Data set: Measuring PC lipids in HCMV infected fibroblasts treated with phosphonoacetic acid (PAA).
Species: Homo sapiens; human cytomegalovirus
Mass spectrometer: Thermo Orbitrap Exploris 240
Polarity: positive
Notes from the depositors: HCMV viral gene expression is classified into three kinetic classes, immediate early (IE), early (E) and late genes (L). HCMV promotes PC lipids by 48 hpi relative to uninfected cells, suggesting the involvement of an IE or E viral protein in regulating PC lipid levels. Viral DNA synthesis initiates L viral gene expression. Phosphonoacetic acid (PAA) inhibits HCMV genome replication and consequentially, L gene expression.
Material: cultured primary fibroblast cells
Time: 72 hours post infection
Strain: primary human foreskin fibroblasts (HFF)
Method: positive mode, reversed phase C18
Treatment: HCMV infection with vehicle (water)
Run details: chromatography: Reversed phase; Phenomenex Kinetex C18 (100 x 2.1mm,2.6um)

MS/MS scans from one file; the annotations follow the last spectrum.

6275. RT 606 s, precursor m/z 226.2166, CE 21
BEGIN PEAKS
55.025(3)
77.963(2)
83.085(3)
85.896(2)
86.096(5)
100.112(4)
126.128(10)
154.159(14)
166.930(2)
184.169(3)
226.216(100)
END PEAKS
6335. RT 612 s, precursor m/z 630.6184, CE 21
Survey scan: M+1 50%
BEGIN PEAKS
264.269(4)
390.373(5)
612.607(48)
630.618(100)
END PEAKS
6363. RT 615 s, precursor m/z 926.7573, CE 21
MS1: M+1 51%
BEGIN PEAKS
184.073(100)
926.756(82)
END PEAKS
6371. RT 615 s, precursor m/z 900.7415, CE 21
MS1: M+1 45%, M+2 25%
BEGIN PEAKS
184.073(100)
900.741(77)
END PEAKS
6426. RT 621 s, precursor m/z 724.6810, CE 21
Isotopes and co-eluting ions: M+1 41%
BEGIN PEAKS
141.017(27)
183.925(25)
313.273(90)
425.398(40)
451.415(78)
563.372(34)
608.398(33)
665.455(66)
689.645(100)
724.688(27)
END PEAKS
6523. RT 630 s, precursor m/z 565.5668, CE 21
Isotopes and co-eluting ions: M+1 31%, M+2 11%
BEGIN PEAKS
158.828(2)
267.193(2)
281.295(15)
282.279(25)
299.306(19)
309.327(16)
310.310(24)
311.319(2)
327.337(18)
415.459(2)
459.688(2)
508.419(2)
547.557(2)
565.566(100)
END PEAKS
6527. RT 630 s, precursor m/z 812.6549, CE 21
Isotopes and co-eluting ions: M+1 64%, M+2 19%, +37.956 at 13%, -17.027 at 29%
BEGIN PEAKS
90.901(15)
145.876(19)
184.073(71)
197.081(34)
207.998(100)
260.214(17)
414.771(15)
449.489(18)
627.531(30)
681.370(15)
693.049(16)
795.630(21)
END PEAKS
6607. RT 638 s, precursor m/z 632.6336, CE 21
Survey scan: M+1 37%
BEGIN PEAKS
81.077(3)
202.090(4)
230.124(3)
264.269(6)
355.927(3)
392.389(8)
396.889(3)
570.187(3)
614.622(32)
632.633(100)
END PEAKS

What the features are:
6275 (226.2166): Ion formula C14H28NO+; adduct and structure open.
Assigned peaks: 226.216 precursor | 184.169 C11H22NO+ (C3H6 lost) | 154.159 C10H20N+ (C4H8O lost) | 126.128 C8H16N+ (C6H12O lost) | 100.112 C6H14N+ (C8H14O lost) | 86.096 C5H12N+ (C9H16O lost) | 83.085 C6H11+ (C8H17NO lost)
6335 (630.6184): Ion formula C42H80NO2+; adduct and structure open. (p = 0.99).
Assigned peaks: 630.618 precursor | 612.607 C42H78NO+ (H2O lost) | 390.373 C26H48NO+ | 264.269 C18H34N+
6363 (926.7573): PC 46:2, C54H104NO8P, [M+H]+; phosphatidylcholine by its class-specific fragments.
Assigned peaks: 926.756 precursor | 184.073 C5H15NO4P+
6371 (900.7415): [M+H]+ of PC 44:1, C52H102NO8P.
Assigned peaks: 900.741 precursor | 184.073 C5H15NO4P+
6426 (724.6810): [M+NH4]+ of DG 42:1, C45H86O5 (rule-based lipid annotation).
Assigned peaks: 724.688 precursor | 689.645 C45H85O4+ (H2O + NH3 lost) | 451.415 C29H55O3+ | 425.398 C27H53O3+ | 313.273 C19H37O3+
6523 (565.5668): Ion formula C36H73N2O2+; adduct and structure open.
Assigned peaks: 565.566 precursor | 547.557 C36H71N2O+ (H2O lost) | 327.337 C20H43N2O+ | 310.310 C20H40NO+ | 309.327 C20H41N2+ | 299.306 C18H39N2O+ | 282.279 C18H36NO+ | 281.295 C18H37N2+
6527 (812.6549): Level 4: C47H91NO7P+.
Assigned peaks: 197.081 C10H13O4+ | 184.073 C5H15NO4P+
6607 (632.6336): Ion formula C42H82NO2+; adduct and structure open.
Assigned peaks: 632.633 precursor | 614.622 C42H80NO+ (H2O lost) | 392.389 C26H50NO+ | 264.269 C18H34N+
